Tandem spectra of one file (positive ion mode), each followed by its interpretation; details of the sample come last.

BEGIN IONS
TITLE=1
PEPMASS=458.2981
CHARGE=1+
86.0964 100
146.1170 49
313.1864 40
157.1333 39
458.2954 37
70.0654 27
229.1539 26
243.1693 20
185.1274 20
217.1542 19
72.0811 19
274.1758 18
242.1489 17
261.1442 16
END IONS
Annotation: Ion C21H40N5O6+, likely [M+H]+ of C21H39N5O6; structure open. Class: Polypeptides. Observed at 328 s.
Peak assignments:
70.0654 C4H8N+
72.0811 C4H10N+
86.0964 C5H12N+
146.1170 C7H16NO2+
157.1333 C8H17N2O+
185.1274 C9H17N2O2+
217.1542 C10H21N2O3+
229.1539 C11H21N2O3+
242.1489 C11H20N3O3+
243.1693 C12H23N2O3+
261.1442 C11H21N2O5+
274.1758 C12H24N3O4+
313.1864 C14H25N4O4+
458.2954 precursor

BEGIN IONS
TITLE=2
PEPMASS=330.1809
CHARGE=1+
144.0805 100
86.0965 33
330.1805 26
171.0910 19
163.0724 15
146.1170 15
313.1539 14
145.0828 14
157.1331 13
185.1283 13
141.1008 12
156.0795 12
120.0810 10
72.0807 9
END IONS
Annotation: Ion C18H24N3O3+, likely [M+H]+ of C18H23N3O3; structure open. Class: Carboxylic acids and derivatives. Observed at 329 s.
Chance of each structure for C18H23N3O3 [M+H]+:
CC(C)CC(NC(=O)C1Cc2c([nH]c3ccccc23)CN1)C(=O)O (in silico), p=10%
CCC(C)C(NC(=O)C1Cc2c([nH]c3ccccc23)CN1)C(=O)O (in silico), p=3%
other, p=87%
Peak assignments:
72.0807 C4H10N+
86.0965 C5H12N+
120.0810 C8H10N+
141.1008 C7H13N2O+
144.0805 C10H10N+
146.1170 C7H16NO2+
156.0795 C11H10N+
157.1331 C8H17N2O+
171.0910 C11H11N2+
185.1283 C9H17N2O2+
313.1539 C18H21N2O3+ loss of NH3
330.1805 precursor

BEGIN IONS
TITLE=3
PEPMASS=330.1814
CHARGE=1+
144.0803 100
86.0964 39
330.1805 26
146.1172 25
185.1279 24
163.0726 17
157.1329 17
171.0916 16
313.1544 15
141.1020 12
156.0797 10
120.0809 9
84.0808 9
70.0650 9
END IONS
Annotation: Ion C18H24N3O3+, likely [M+H]+ of C18H23N3O3; structure open. Class: Carboxylic acids and derivatives. Observed at 331 s.
Chance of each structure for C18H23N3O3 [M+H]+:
CC(C)CC(NC(=O)C1Cc2c([nH]c3ccccc23)CN1)C(=O)O (in silico), p=10%
CCC(C)C(NC(=O)C1Cc2c([nH]c3ccccc23)CN1)C(=O)O (in silico), p=3%
other, p=87%
Peak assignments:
70.0650 C4H8N+
84.0808 C5H10N+
86.0964 C5H12N+
120.0809 C8H10N+
141.1020 C7H13N2O+
144.0803 C10H10N+
146.1172 C7H16NO2+
156.0797 C11H10N+
157.1329 C8H17N2O+
163.0726 C8H9N3O+•
171.0916 C11H11N2+
185.1279 C9H17N2O2+
313.1544 C18H21N2O3+ loss of NH3
330.1805 precursor

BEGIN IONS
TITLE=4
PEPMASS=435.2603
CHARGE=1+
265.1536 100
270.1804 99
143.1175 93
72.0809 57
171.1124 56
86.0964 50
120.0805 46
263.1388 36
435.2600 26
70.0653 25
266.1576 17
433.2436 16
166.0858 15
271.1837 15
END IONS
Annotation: Ion C22H35N4O5+, likely [M+H]+ of C22H34N4O5; structure open. Class: Polypeptides. Observed at 331 s.
Peak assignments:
70.0653 C4H8N+
72.0809 C4H10N+
86.0964 C5H12N+
120.0805 C8H10N+
143.1175 C7H15N2O+
166.0858 C9H12NO2+
171.1124 C8H15N2O2+
263.1388 C14H19N2O3+
265.1536 C14H21N2O3+
270.1804 C13H24N3O3+
435.2600 precursor

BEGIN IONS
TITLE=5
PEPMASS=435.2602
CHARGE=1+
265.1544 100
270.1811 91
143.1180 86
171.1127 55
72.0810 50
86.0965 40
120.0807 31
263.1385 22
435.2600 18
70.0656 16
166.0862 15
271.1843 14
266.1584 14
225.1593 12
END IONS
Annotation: Ion C22H35N4O5+, likely [M+H]+ of C22H34N4O5; structure open. Class: Polypeptides. Observed at 332 s.
Peak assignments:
70.0656 C4H8N+
72.0810 C4H10N+
86.0965 C5H12N+
120.0807 C8H10N+
143.1180 C7H15N2O+
166.0862 C9H12NO2+
171.1127 C8H15N2O2+
225.1593 C12H21N2O2+
263.1385 C14H19N2O3+
265.1544 C14H21N2O3+
270.1811 C13H24N3O3+
435.2600 precursor

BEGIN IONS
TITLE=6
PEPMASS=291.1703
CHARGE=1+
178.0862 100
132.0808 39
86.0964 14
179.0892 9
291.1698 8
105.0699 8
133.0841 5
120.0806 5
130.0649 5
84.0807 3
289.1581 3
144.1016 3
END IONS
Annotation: Ion C16H23N2O3+, likely [M+H]+ of C16H22N2O3; structure open. Class: Carboxylic acids and derivatives. Observed at 333 s.
Chance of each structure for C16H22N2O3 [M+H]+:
CCC(C)C(N)C(=O)N1Cc2ccccc2CC1C(=O)O, p=17%
CC(C)CC(N)C(=O)N1Cc2ccccc2CC1C(=O)O, p=12%
other, p=71%
Peak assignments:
86.0964 C5H12N+
105.0699 C8H9+
120.0806 C8H10N+
130.0649 C9H8N+
132.0808 C9H10N+
178.0862 C10H12NO2+
291.1698 precursor

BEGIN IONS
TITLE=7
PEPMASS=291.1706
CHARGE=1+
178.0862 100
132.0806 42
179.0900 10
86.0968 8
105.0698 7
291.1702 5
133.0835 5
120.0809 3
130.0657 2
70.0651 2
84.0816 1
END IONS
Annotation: Ion C16H23N2O3+, likely [M+H]+ of C16H22N2O3; structure open. Class: Carboxylic acids and derivatives. Observed at 334 s.
Chance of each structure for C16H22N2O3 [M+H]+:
CCC(C)C(N)C(=O)N1Cc2ccccc2CC1C(=O)O, p=17%
CC(C)CC(N)C(=O)N1Cc2ccccc2CC1C(=O)O, p=12%
other, p=71%
Peak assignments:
86.0968 C5H12N+
105.0698 C8H9+
132.0806 C9H10N+
178.0862 C10H12NO2+
291.1702 precursor

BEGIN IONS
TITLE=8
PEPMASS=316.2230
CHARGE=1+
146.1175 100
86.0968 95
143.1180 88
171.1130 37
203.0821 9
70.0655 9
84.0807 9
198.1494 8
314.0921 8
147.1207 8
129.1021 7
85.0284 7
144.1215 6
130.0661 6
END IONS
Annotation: Ion C15H30N3O4+, likely [M+H]+ of C15H29N3O4; structure open. Observed at 334 s.
Peak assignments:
70.0655 C4H8N+
84.0807 C5H10N+
85.0284 C4H5O2+
86.0968 C5H12N+
129.1021 C6H13N2O+
143.1180 C7H15N2O+
146.1175 C7H16NO2+
171.1130 C8H15N2O2+
198.1494 C11H20NO2+

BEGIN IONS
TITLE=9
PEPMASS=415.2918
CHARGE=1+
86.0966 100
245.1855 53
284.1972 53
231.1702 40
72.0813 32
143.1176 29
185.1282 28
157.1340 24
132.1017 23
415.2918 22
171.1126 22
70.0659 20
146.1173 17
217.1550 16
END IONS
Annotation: Ion C20H39N4O5+, likely [M+H]+ of C20H38N4O5; structure open. Class: Polypeptides. Observed at 334 s.
Peak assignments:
70.0659 C4H8N+
72.0813 C4H10N+
86.0966 C5H12N+
132.1017 C6H14NO2+
143.1176 C7H15N2O+
146.1173 C7H16NO2+
157.1340 C8H17N2O+
171.1126 C8H15N2O2+
185.1282 C9H17N2O2+
217.1550 C10H21N2O3+
231.1702 C11H23N2O3+
245.1855 C12H25N2O3+
284.1972 C14H26N3O3+
415.2918 precursor

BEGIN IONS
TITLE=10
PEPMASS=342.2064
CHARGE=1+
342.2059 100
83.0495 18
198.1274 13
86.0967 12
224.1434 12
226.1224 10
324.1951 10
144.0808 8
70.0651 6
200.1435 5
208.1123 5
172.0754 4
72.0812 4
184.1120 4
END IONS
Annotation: Tentative composition C21H28NO3+. Observed at 339 s.
Peak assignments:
70.0651 C4H8N+
72.0812 C4H10N+
83.0495 C5H7O+
86.0967 C5H12N+
144.0808 C10H10N+
172.0754 C11H10NO+
184.1120 C13H14N+
198.1274 C14H16N+
200.1435 C14H18N+
208.1123 C15H14N+
224.1434 C16H18N+
226.1224 C15H16NO+
324.1951 C21H26NO2+ loss of H2O
342.2059 precursor

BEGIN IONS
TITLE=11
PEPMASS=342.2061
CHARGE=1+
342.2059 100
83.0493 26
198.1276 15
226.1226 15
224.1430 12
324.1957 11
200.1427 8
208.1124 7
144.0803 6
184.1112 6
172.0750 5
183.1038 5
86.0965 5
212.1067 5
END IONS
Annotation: Tentative composition C21H28NO3+. Observed at 340 s.
Peak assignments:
83.0493 C5H7O+
86.0965 C5H12N+
144.0803 C10H10N+
172.0750 C11H10NO+
183.1038 C13H13N+•
184.1112 C13H14N+
198.1276 C14H16N+
200.1427 C14H18N+
208.1124 C15H14N+
212.1067 C14H14NO+
224.1430 C16H18N+
226.1226 C15H16NO+
324.1957 C21H26NO2+ loss of H2O
342.2059 precursor

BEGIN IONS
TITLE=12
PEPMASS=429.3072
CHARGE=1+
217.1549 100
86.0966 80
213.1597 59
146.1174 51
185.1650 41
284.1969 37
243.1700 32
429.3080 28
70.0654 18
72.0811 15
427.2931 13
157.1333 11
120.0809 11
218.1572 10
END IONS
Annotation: Ion C21H41N4O5+, likely [M+H]+ of C21H40N4O5; structure open. Class: Polypeptides. Observed at 344 s.
Peak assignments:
70.0654 C4H8N+
72.0811 C4H10N+
86.0966 C5H12N+
120.0809 C8H10N+
146.1174 C7H16NO2+
157.1333 C8H17N2O+
185.1650 C10H21N2O+
213.1597 C11H21N2O2+
217.1549 C10H21N2O3+
243.1700 C12H23N2O3+
284.1969 C14H26N3O3+
429.3080 precursor

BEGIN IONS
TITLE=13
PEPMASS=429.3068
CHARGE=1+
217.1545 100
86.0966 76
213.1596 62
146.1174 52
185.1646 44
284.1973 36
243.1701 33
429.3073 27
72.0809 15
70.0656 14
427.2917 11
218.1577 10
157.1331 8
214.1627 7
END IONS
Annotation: Ion C21H41N4O5+, likely [M+H]+ of C21H40N4O5; structure open. Class: Polypeptides. Observed at 345 s.
Peak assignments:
70.0656 C4H8N+
72.0809 C4H10N+
86.0966 C5H12N+
146.1174 C7H16NO2+
157.1331 C8H17N2O+
185.1646 C10H21N2O+
213.1596 C11H21N2O2+
217.1545 C10H21N2O3+
243.1701 C12H23N2O3+
284.1973 C14H26N3O3+
429.3073 precursor

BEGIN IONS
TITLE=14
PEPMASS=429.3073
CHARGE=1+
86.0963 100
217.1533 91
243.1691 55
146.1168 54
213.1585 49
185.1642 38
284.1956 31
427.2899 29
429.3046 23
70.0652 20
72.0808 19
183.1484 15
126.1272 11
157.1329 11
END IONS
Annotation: Ion C21H41N4O5+, likely [M+H]+ of C21H40N4O5; structure open. Class: Polypeptides. Observed at 349 s.
Peak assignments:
70.0652 C4H8N+
72.0808 C4H10N+
86.0963 C5H12N+
126.1272 C8H16N+
146.1168 C7H16NO2+
157.1329 C8H17N2O+
183.1484 C10H19N2O+
185.1642 C10H21N2O+
213.1585 C11H21N2O2+
217.1533 C10H21N2O3+
243.1691 C12H23N2O3+
284.1956 C14H26N3O3+
429.3046 precursor

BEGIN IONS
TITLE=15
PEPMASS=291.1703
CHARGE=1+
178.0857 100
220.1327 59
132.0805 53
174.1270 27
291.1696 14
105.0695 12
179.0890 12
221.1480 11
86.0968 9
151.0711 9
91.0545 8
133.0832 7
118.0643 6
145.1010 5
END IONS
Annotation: Ion C16H23N2O3+, likely [M+H]+ of C16H22N2O3; structure open. Class: Carboxylic acids and derivatives. Observed at 351 s.
Chance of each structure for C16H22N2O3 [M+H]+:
CCC(C)C(N)C(=O)N1Cc2ccccc2CC1C(=O)O, p=16%
CC(C)CC(N)C(=O)N1Cc2ccccc2CC1C(=O)O, p=12%
other, p=72%
Peak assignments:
86.0968 C5H12N+
91.0545 C7H7+
105.0695 C8H9+
118.0643 C8H8N+
132.0805 C9H10N+
145.1010 C11H13+
174.1270 C12H16N+
178.0857 C10H12NO2+
220.1327 C13H18NO2+ loss of C3H5NO
291.1696 precursor

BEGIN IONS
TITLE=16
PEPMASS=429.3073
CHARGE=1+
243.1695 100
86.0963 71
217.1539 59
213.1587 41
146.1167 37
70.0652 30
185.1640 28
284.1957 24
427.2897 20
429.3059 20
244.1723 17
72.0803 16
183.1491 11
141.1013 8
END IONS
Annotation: Ion C21H41N4O5+, likely [M+H]+ of C21H40N4O5; structure open. Class: Polypeptides. Observed at 351 s.
Peak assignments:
70.0652 C4H8N+
72.0803 C4H10N+
86.0963 C5H12N+
141.1013 C7H13N2O+
146.1167 C7H16NO2+
183.1491 C10H19N2O+
185.1640 C10H21N2O+
213.1587 C11H21N2O2+
217.1539 C10H21N2O3+
243.1695 C12H23N2O3+
284.1957 C14H26N3O3+
429.3059 precursor

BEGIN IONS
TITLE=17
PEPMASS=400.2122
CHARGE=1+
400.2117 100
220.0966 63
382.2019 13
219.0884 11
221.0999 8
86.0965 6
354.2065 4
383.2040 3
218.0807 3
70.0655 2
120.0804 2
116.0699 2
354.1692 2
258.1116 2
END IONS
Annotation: Ion C23H30NO5+; neutral C23H29NO5, RDBE 10; structure open. Observed at 364 s.
Peak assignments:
86.0965 C5H12N+
218.0807 C12H12NO3+
219.0884 C12H13NO3+•
220.0966 C12H14NO3+
354.2065 C22H28NO3+ loss of CH2O2
382.2019 C23H28NO4+ loss of H2O
400.2117 precursor

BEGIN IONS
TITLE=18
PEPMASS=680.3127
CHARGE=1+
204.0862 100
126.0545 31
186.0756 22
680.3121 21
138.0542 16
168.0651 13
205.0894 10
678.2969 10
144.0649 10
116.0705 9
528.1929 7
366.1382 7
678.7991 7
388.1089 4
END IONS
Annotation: The ion is C30H50NO16+. Class: Organooxygen compounds. Observed at 372 s.
Peak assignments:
116.0705 C5H10NO2+
126.0545 C6H8NO2+
138.0542 C7H8NO2+
144.0649 C6H10NO3+
168.0651 C8H10NO3+
186.0756 C8H12NO4+
204.0862 C8H14NO5+
366.1382 C14H24NO10+
528.1929 C20H34NO15+
680.3121 precursor

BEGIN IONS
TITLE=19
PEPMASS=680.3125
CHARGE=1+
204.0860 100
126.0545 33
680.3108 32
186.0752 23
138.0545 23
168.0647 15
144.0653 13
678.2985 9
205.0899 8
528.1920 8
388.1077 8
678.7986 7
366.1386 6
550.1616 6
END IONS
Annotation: The ion is C30H50NO16+. Class: Organooxygen compounds. Observed at 374 s.
Peak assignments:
126.0545 C6H8NO2+
138.0545 C7H8NO2+
144.0653 C6H10NO3+
168.0647 C8H10NO3+
186.0752 C8H12NO4+
204.0860 C8H14NO5+
366.1386 C14H24NO10+
388.1077 C12H22NO13+
528.1920 C20H34NO15+
680.3108 precursor

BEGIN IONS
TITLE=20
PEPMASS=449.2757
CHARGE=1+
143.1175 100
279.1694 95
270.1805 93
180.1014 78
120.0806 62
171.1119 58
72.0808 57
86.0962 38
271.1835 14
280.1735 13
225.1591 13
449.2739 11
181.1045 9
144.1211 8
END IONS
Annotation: Ion C23H37N4O5+, likely [M+H]+ of C23H36N4O5; structure open. Class: Polypeptides. Observed at 374 s.
Peak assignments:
72.0808 C4H10N+
86.0962 C5H12N+
120.0806 C8H10N+
143.1175 C7H15N2O+
171.1119 C8H15N2O2+
180.1014 C10H14NO2+
225.1591 C12H21N2O2+
270.1805 C13H24N3O3+
279.1694 C15H23N2O3+
449.2739 precursor

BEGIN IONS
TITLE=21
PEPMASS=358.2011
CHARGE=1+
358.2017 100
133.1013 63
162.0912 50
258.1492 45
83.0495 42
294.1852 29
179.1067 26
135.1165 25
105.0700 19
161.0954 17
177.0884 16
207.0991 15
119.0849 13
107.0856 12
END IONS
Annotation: The ion is C21H28NO4+. Observed at 393 s.
Peak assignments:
83.0495 C5H7O+
105.0700 C8H9+
107.0856 C8H11+
119.0849 C9H11+
133.1013 C10H13+
135.1165 C10H15+
161.0954 C11H13O+
162.0912 C10H12NO+
179.1067 C11H15O2+
258.1492 C16H20NO2+
294.1852 C20H24NO+ loss of CH2O2 + H2O
358.2017 precursor

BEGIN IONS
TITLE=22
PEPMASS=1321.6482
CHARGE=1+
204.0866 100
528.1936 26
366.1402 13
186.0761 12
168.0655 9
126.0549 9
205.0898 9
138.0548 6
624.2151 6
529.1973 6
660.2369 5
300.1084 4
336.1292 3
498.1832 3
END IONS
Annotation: The ion is C62H101N2O28+. Class: Steroids and steroid derivatives. Observed at 396 s.
Peak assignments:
126.0549 C6H8NO2+
138.0548 C7H8NO2+
168.0655 C8H10NO3+
186.0761 C8H12NO4+
204.0866 C8H14NO5+
366.1402 C14H24NO10+

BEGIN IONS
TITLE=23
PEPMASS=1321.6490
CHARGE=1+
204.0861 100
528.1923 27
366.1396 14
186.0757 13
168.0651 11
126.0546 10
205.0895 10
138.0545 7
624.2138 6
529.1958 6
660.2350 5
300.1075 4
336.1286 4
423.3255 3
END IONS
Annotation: The ion is C62H101N2O28+. Class: Steroids and steroid derivatives. Observed at 396 s.
Peak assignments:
126.0546 C6H8NO2+
138.0545 C7H8NO2+
168.0651 C8H10NO3+
186.0757 C8H12NO4+
204.0861 C8H14NO5+
300.1075 C13H18NO7+
366.1396 C14H24NO10+

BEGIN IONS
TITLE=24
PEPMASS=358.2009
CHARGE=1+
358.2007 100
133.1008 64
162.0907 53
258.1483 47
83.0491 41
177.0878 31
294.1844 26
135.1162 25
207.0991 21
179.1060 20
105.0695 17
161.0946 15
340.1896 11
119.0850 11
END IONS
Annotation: The ion is C21H28NO4+. Observed at 398 s.
Peak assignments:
83.0491 C5H7O+
105.0695 C8H9+
119.0850 C9H11+
133.1008 C10H13+
135.1162 C10H15+
161.0946 C11H13O+
162.0907 C10H12NO+
179.1060 C11H15O2+
258.1483 C16H20NO2+
294.1844 C20H24NO+ loss of CH2O2 + H2O
340.1896 C21H26NO3+ loss of H2O
358.2007 precursor

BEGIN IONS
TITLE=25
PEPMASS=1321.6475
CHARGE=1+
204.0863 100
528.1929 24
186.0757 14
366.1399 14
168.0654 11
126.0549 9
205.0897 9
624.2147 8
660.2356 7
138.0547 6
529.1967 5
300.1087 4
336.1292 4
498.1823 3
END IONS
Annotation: The ion is C62H101N2O28+. Class: Steroids and steroid derivatives. Observed at 400 s.
Peak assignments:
126.0549 C6H8NO2+
138.0547 C7H8NO2+
168.0654 C8H10NO3+
186.0757 C8H12NO4+
204.0863 C8H14NO5+
300.1087 C13H18NO7+
366.1399 C14H24NO10+

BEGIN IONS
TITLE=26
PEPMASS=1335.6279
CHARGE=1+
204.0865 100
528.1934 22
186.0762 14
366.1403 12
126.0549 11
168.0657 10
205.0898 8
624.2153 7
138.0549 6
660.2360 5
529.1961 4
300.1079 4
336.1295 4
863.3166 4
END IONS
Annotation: Ion C62H99N2O29+, likely [M+H]+ of C62H98N2O29; structure open. Class: Steroids and steroid derivatives. Observed at 401 s.
Chance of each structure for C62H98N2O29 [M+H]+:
CC(=O)NC1C(OC2C(OC3C(CO)OC(OC4CCC5(C)C(CCC6=C7C(=O)CC(C(C)CC(=O)C=C(C)C)C7(C)CCC65O)C4(C)C)C(O)(NC(C)=O)C3O)OCC(O)C2O)OC(COC2OC(CO)C(O)C(O)C2OC2OC(CO)C(O)C(O)C2O)C(O)C1O, p=24%
CC(=O)NC1C(OC2COC(OC3CCC4(C)C(CCC5=C6C(=O)CC(C(C)CC(=O)C=C(C)CO)C6(C)CCC54O)C3(C)C)C(OC3OC(COC4OC(CO)C(O)C(O)C4OC4OC(CO)C(O)C(O)C4O)C(O)C(O)C3NC(C)=O)C2O)OC(CO)C(O)C1O (in silico), p=5%
CC(=O)NC1C(OC2COC(OC3CCC4(C)C(CCC5=C6C(=O)CC(C(C)CC(=O)C=C(C)C)C6(C)CCC54O)C3(C)CO)C(OC3OC(COC4OC(CO)C(O)C(O)C4OC4OC(CO)C(O)C(O)C4O)C(O)C(O)C3NC(C)=O)C2O)OC(CO)C(O)C1O (in silico), p=3%
other, p=68%
Peak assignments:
126.0549 C6H8NO2+
138.0549 C7H8NO2+
168.0657 C8H10NO3+
186.0762 C8H12NO4+
204.0865 C8H14NO5+
300.1079 C13H18NO7+
366.1403 C14H24NO10+

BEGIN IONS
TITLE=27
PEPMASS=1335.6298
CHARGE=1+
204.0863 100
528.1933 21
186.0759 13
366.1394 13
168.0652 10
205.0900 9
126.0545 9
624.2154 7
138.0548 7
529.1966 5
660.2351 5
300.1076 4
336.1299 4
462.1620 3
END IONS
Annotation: The ion is C62H99N2O29+. Class: Steroids and steroid derivatives. Observed at 402 s.
Peak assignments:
126.0545 C6H8NO2+
138.0548 C7H8NO2+
168.0652 C8H10NO3+
186.0759 C8H12NO4+
204.0863 C8H14NO5+
300.1076 C13H18NO7+
366.1394 C14H24NO10+

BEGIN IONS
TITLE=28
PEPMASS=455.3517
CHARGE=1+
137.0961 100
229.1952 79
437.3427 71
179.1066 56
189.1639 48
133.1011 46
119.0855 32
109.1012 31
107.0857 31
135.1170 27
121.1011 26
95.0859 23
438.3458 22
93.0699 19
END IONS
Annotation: The ion is C30H47O3+. Class: Prenol lipids. Observed at 415 s.
Peak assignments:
93.0699 C7H9+
95.0859 C7H11+
107.0857 C8H11+
109.1012 C8H13+
119.0855 C9H11+
121.1011 C9H13+
133.1011 C10H13+
135.1170 C10H15+
137.0961 C9H13O+
179.1066 C11H15O2+
189.1639 C14H21+
229.1952 C17H25+
437.3427 C30H45O2+ loss of H2O

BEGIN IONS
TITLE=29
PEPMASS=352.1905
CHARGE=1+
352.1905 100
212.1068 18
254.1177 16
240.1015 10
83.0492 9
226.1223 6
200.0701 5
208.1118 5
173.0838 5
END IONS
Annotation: The ion is C22H26NO3+. Observed at 421 s.
Peak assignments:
83.0492 C5H7O+
173.0838 C11H11NO+•
200.0701 C12H10NO2+
208.1118 C15H14N+
212.1068 C14H14NO+
226.1223 C15H16NO+
240.1015 C15H14NO2+
254.1177 C16H16NO2+ loss of C6H10O
352.1905 precursor

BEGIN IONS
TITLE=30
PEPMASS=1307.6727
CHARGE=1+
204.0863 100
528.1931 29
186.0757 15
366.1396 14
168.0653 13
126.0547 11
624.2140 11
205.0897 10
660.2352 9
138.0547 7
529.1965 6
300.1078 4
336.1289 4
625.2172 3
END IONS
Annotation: The ion is C62H103N2O27+. Class: Prenol lipids. Observed at 424 s.
Peak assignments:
126.0547 C6H8NO2+
138.0547 C7H8NO2+
168.0653 C8H10NO3+
186.0757 C8H12NO4+
204.0863 C8H14NO5+
300.1078 C13H18NO7+
366.1396 C14H24NO10+

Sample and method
Source: Melophlus (sponge)
Study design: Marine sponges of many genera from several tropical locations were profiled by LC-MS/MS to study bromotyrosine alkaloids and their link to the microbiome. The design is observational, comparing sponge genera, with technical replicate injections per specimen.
Run details: material: frozen sponge tissue; extract: dichloromethane-methanol (1:1); setting: Guam; method: C18 reversed phase, positive ESI, Bruker ImpactII Qq-TOF
Dataset: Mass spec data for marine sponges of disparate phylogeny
